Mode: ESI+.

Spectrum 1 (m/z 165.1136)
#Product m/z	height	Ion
59.0609	68	C2H7N2+
66.0345	102	C4H4N+ (C4H9N3 lost)
81.0705	51	C6H9+ (C2H4N4 lost)
83.0157	43
83.0608	980	C4H7N2+ (C4H6N2 lost)
100.0249	56
101.0254	81
107.0606	805	C6H7N2+ (C2H6N2 lost)
124.0411	56
124.0872	629	C6H10N3+ (C2H3N lost)
142.0255	925
148.0869	937	C8H10N3+ (NH3 lost)
165.1134	999	C8H13N4+ (precursor)
Assignment: Composition C8H13N4+; not identified further. Retention 6.6 min.

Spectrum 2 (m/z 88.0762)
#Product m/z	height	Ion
52.0228	16
60.0451	21	C2H6NO+ (C2H4 lost)
70.0657	362	C4H8N+ (H2O lost)
71.0133	26
88.0761	999	C4H10NO+ (precursor)
Assignment: C4H10NO+; most likely C4H9NO as [M+H]+. No structure assigned. Retention 7.9 min.
Structure candidates for C4H9NO [M+H]+, most likely first: 2-(1-Aziridinyl)ethanol, OCCN1CC1: 32%; pyrrolidin-3-ol, OC1CCNC1: 6%; 3-aminobutan-2-one, CC(=O)C(C)N: 5%; not listed: 57%

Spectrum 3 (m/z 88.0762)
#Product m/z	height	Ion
60.0450	34	C2H6NO+ (C2H4 lost)
70.0658	331	C4H8N+ (H2O lost)
71.0133	42
71.0496	27	C4H7O+ (NH3 lost)
73.0316	18
88.0761	999	C4H10NO+ (precursor)
Assignment: C4H10NO+; most likely C4H9NO as [M+H]+. No structure assigned. Retention 7.5 min.
Structure candidates for C4H9NO [M+H]+, most likely first: 2-(1-Aziridinyl)ethanol, OCCN1CC1: 32%; pyrrolidin-3-ol, OC1CCNC1: 6%; 3-aminobutan-2-one, CC(=O)C(C)N: 5%; not listed: 57%

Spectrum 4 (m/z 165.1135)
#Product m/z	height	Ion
59.0610	179	C2H7N2+
66.0345	143	C4H4N+ (C4H9N3 lost)
83.0608	848	C4H7N2+ (C4H6N2 lost)
91.0211	27
101.0255	30
107.0605	770	C6H7N2+ (C2H6N2 lost)
124.0868	450	C6H10N3+ (C2H3N lost)
142.0248	27
148.0868	999	C8H10N3+ (NH3 lost)
165.1138	857	C8H13N4+ (precursor)
Assignment: Composition C8H13N4+; not identified further. Retention 7.8 min.

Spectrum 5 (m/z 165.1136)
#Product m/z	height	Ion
59.0611	85	C2H7N2+
66.0344	163	C4H4N+ (C4H9N3 lost)
69.0369	20
83.0608	916	C4H7N2+ (C4H6N2 lost)
91.9610	18
107.0606	846	C6H7N2+ (C2H6N2 lost)
119.9144	16
123.0920	30
124.0870	401	C6H10N3+ (C2H3N lost)
125.0374	15
125.1395	16
148.0868	995	C8H10N3+ (NH3 lost)
157.2014	16
165.1135	999	C8H13N4+ (precursor)
Assignment: Composition C8H13N4+; not identified further. Retention 8.7 min.

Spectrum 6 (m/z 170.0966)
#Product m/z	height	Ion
63.0101	9
86.9562	15
87.9562	83
92.0499	148	C6H6N+ (C6H6 lost)
93.0577	271	C6H7N+•
105.9666	16
128.9508	61
146.9614	20
148.8964	10
170.0963	999	C12H12N+ (precursor)
Assignment: Composition C12H12N+; not identified further. Retention 7.0 min.

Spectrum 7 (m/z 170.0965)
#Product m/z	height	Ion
55.0505	8
65.0391	11	C5H5+
75.9955	9
87.9563	36
92.0498	184	C6H6N+ (C6H6 lost)
93.0576	206	C6H7N+•
128.9506	37
146.9606	11
152.0626	11
170.0962	999	C12H12N+ (precursor)
Assignment: Composition C12H12N+; not identified further. Retention 7.7 min.

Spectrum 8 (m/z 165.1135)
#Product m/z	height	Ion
52.9596	23
59.0610	160	C2H7N2+
66.0344	185	C4H4N+ (C4H9N3 lost)
71.8943	37
83.0608	963	C4H7N2+ (C4H6N2 lost)
107.0606	854	C6H7N2+ (C2H6N2 lost)
123.0919	30
124.0869	509	C6H10N3+ (C2H3N lost)
148.0867	835	C8H10N3+ (NH3 lost)
165.1134	999	C8H13N4+ (precursor)
Assignment: Composition C8H13N4+; not identified further. Retention 8.0 min.

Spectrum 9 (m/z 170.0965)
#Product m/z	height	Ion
54.9610	6
65.0393	8
92.0498	162	C6H6N+ (C6H6 lost)
93.0577	267	C6H7N+•
128.9507	10
152.0616	7
153.0692	9
170.0963	999	C12H12N+ (precursor)
Assignment: Composition C12H12N+; not identified further. Likely class: Benzene and substituted derivatives. Retention 8.6 min.

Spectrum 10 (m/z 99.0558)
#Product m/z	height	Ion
57.0453	72	C2H5N2+ (C2H2O lost)
58.0295	57	C2H4NO+ (C2H3N lost)
81.0452	70	C4H5N2+ (H2O lost)
99.0557	999	C4H7N2O+ (precursor)
Assignment: Composition C4H7N2O+; not identified further. Retention 8.7 min.

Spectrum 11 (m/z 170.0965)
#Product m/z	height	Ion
50.9370	6
92.0499	165	C6H6N+ (C6H6 lost)
93.0576	227	C6H7N+•
106.0884	6
107.0557	6
128.9511	11
153.0698	12	C12H9+ (NH3 lost)
170.0963	999	C12H12N+ (precursor)
Assignment: Composition C12H12N+; not identified further. Likely class: Benzene and substituted derivatives. Retention 8.4 min.

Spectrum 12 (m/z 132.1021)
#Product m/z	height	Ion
69.0706	59	C5H9+ (CH5NO2 lost)
80.9931	15
86.0969	999	C5H12N+ (CH2O2 lost)
97.0080	29
97.9228	17
99.0036	175
122.0194	307
132.1017	27	C6H14NO2+ (precursor)
Assignment: C6H14NO2+; most likely C6H13NO2 as [M+H]+. No structure assigned. Likely class: Carboxylic acids and derivatives. Retention 7.3 min.
Structure candidates for C6H13NO2 [M+H]+, most likely first: Leucine, CC(C)CC(N)C(=O)O: 30%; Isoleucine, CCC(C)C(N)C(=O)O: 13%; Norleucine, CCCCC(N)C(=O)O: 3%; not listed: 54%

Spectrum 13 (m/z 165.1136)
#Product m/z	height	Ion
59.0611	128	C2H7N2+
66.0344	185	C4H4N+ (C4H9N3 lost)
83.0608	845	C4H7N2+ (C4H6N2 lost)
107.0606	727	C6H7N2+ (C2H6N2 lost)
123.0918	36
124.0869	418	C6H10N3+ (C2H3N lost)
148.0868	943	C8H10N3+ (NH3 lost)
165.1136	999	C8H13N4+ (precursor)
Assignment: Composition C8H13N4+; not identified further. Retention 8.1 min.

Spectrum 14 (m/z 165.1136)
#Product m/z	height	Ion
56.9740	16
59.0611	145	C2H7N2+
66.0344	150	C4H4N+ (C4H9N3 lost)
81.0714	15
83.0608	850	C4H7N2+ (C4H6N2 lost)
98.0819	16
107.0606	726	C6H7N2+ (C2H6N2 lost)
123.0919	30
124.0871	470	C6H10N3+ (C2H3N lost)
147.0444	20
148.0868	926	C8H10N3+ (NH3 lost)
165.1136	999	C8H13N4+ (precursor)
Assignment: Composition C8H13N4+; not identified further. Retention 8.8 min.

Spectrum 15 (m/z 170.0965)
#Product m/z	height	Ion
65.0393	10
92.0499	172	C6H6N+ (C6H6 lost)
93.0577	273	C6H7N+•
128.9508	8
143.0851	6
163.8454	5
170.0963	999	C12H12N+ (precursor)
Assignment: Composition C12H12N+; not identified further. Retention 8.8 min.

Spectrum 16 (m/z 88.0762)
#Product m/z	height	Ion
50.0233	17
60.0451	30	C2H6NO+ (C2H4 lost)
70.0657	360	C4H8N+ (H2O lost)
71.0134	23
88.0761	999	C4H10NO+ (precursor)
Assignment: C4H10NO+; most likely C4H9NO as [M+H]+. No structure assigned. Retention 8.2 min.
Structure candidates for C4H9NO [M+H]+, most likely first: 2-(1-Aziridinyl)ethanol, OCCN1CC1: 32%; pyrrolidin-3-ol, OC1CCNC1: 6%; 3-aminobutan-2-one, CC(=O)C(C)N: 5%; not listed: 57%

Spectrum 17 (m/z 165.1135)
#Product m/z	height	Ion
59.0611	131	C2H7N2+
66.0344	147	C4H4N+ (C4H9N3 lost)
67.0547	26
83.0608	863	C4H7N2+ (C4H6N2 lost)
107.0606	774	C6H7N2+ (C2H6N2 lost)
119.0495	25
123.0922	21
124.0869	417	C6H10N3+ (C2H3N lost)
148.0867	996	C8H10N3+ (NH3 lost)
165.1135	999	C8H13N4+ (precursor)
Assignment: Composition C8H13N4+; not identified further. Retention 8.3 min.

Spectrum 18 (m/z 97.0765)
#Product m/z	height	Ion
56.0500	129	C3H6N+ (C2H3N lost)
69.0454	32	C3H5N2+ (C2H4 lost)
70.0410	16
70.0658	27	C4H8N+ (HCN lost)
97.0764	999	C5H9N2+ (precursor)
Assignment: Composition C5H9N2+; not identified further. Retention 7.7 min.

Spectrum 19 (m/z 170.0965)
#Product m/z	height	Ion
87.8960	8
87.9561	20
92.0499	184	C6H6N+ (C6H6 lost)
93.0576	233	C6H7N+•
124.0867	7
128.9508	37
146.9613	12
147.0247	10
170.0962	999	C12H12N+ (precursor)
Assignment: Composition C12H12N+; not identified further. Likely class: Benzene and substituted derivatives. Retention 7.5 min.

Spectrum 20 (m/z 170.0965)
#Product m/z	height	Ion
87.9561	11
92.0498	171	C6H6N+ (C6H6 lost)
93.0576	242	C6H7N+•
128.9509	30
146.9615	7
153.0698	14	C12H9+ (NH3 lost)
170.0963	999	C12H12N+ (precursor)
Assignment: Composition C12H12N+; not identified further. Likely class: Benzene and substituted derivatives. Retention 8.0 min.

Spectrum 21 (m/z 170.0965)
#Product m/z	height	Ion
92.0498	187	C6H6N+ (C6H6 lost)
93.0576	247	C6H7N+•
128.9507	11
152.1216	8
170.0962	999	C12H12N+ (precursor)
Assignment: Composition C12H12N+; not identified further. Retention 8.2 min.

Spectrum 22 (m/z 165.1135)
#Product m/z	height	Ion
59.0610	156	C2H7N2+
66.0344	145	C4H4N+ (C4H9N3 lost)
83.0609	954	C4H7N2+ (C4H6N2 lost)
98.0064	23
107.0606	762	C6H7N2+ (C2H6N2 lost)
123.0917	23
124.0871	406	C6H10N3+ (C2H3N lost)
139.0339	18
148.0869	969	C8H10N3+ (NH3 lost)
165.1135	999	C8H13N4+ (precursor)
Assignment: Composition C8H13N4+; not identified further. Retention 8.5 min.

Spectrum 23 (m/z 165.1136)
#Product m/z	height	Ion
59.0611	167	C2H7N2+
66.0345	82	C4H4N+ (C4H9N3 lost)
83.0609	792	C4H7N2+ (C4H6N2 lost)
101.0254	81
107.0606	708	C6H7N2+ (C2H6N2 lost)
122.8632	36
124.0872	461	C6H10N3+ (C2H3N lost)
142.0253	298
148.0869	943	C8H10N3+ (NH3 lost)
165.1137	999	C8H13N4+ (precursor)
Assignment: Composition C8H13N4+; not identified further. Retention 7.1 min.

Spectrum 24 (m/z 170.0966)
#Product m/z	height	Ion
55.9351	13
59.0365	10
65.0392	11	C5H5+
86.9562	13
87.9560	72
88.9529	18
92.0498	187	C6H6N+ (C6H6 lost)
93.0576	271	C6H7N+•
105.9673	9
128.9508	68
146.9613	45
146.9926	13
153.0697	16	C12H9+ (NH3 lost)
170.0962	999	C12H12N+ (precursor)
Assignment: Composition C12H12N+; not identified further. Likely class: Benzene and substituted derivatives. Retention 6.8 min.

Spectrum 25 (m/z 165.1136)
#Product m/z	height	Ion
59.0610	160	C2H7N2+
66.0345	230	C4H4N+ (C4H9N3 lost)
83.0608	983	C4H7N2+ (C4H6N2 lost)
101.0257	39
107.0605	774	C6H7N2+ (C2H6N2 lost)
124.0871	558	C6H10N3+ (C2H3N lost)
142.0253	138
148.0867	888	C8H10N3+ (NH3 lost)
165.1135	999	C8H13N4+ (precursor)
Assignment: Composition C8H13N4+; not identified further. Retention 7.4 min.

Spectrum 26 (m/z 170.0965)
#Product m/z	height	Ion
65.0392	6
65.9560	5
92.0499	170	C6H6N+ (C6H6 lost)
93.0576	257	C6H7N+•
98.0720	6
124.0868	6
128.1434	7
153.0690	8
170.0963	999	C12H12N+ (precursor)
Assignment: Composition C12H12N+; not identified further. Likely class: Benzene and substituted derivatives. Retention 8.9 min.

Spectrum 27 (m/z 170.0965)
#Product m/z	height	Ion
60.0452	8
65.0393	10
69.0704	9
84.9043	9
86.9564	9
87.9564	40
92.0500	159	C6H6N+ (C6H6 lost)
93.0577	243	C6H7N+•
123.0798	10
128.9507	53
146.9617	16
153.0698	10	C12H9+ (NH3 lost)
170.0963	999	C12H12N+ (precursor)
Assignment: Composition C12H12N+; not identified further. Likely class: Benzene and substituted derivatives. Retention 7.3 min.

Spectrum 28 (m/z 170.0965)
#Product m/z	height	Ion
86.9562	19
87.9564	55
92.0498	175	C6H6N+ (C6H6 lost)
93.0577	255	C6H7N+•
128.9510	72
146.9606	11
170.0963	999	C12H12N+ (precursor)
Assignment: Composition C12H12N+; not identified further. Likely class: Benzene and substituted derivatives. Retention 7.1 min.

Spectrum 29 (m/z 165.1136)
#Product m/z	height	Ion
56.9913	31
59.0612	151	C2H7N2+
66.0345	201	C4H4N+ (C4H9N3 lost)
66.0996	35
67.0482	29
83.0608	911	C4H7N2+ (C4H6N2 lost)
104.0064	33
107.0607	833	C6H7N2+ (C2H6N2 lost)
123.0801	43
123.0920	43	C7H11N2+ (CH2N2 lost)
124.0869	461	C6H10N3+ (C2H3N lost)
142.0252	64
148.0867	992	C8H10N3+ (NH3 lost)
165.1134	999	C8H13N4+ (precursor)
Assignment: Composition C8H13N4+; not identified further. Retention 7.6 min.

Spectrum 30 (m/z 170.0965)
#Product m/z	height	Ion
55.9351	13
59.9362	6
64.9514	7
87.9563	13
92.0498	177	C6H6N+ (C6H6 lost)
93.0576	237	C6H7N+•
118.9353	7
128.1428	9
128.9506	37
152.0239	7
170.0963	999	C12H12N+ (precursor)
Assignment: Composition C12H12N+; not identified further. Likely class: Benzene and substituted derivatives. Retention 7.9 min.

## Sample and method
Mass spectrometer: Q Exactive Plus
Study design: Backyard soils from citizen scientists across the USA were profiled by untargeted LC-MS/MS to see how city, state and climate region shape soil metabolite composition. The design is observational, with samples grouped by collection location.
This injection: extract: methanol/dichloromethane/ethyl acetate/acetonitrile 1:1:1:1; state: MO; method: C18 reverse phase, positive mode, Q Exactive Plus; setting: city: Blue Springs; material: backyard soil
Title: Universtiy of Oklahoma USA soils 2019
Keywords: soil, citizen science
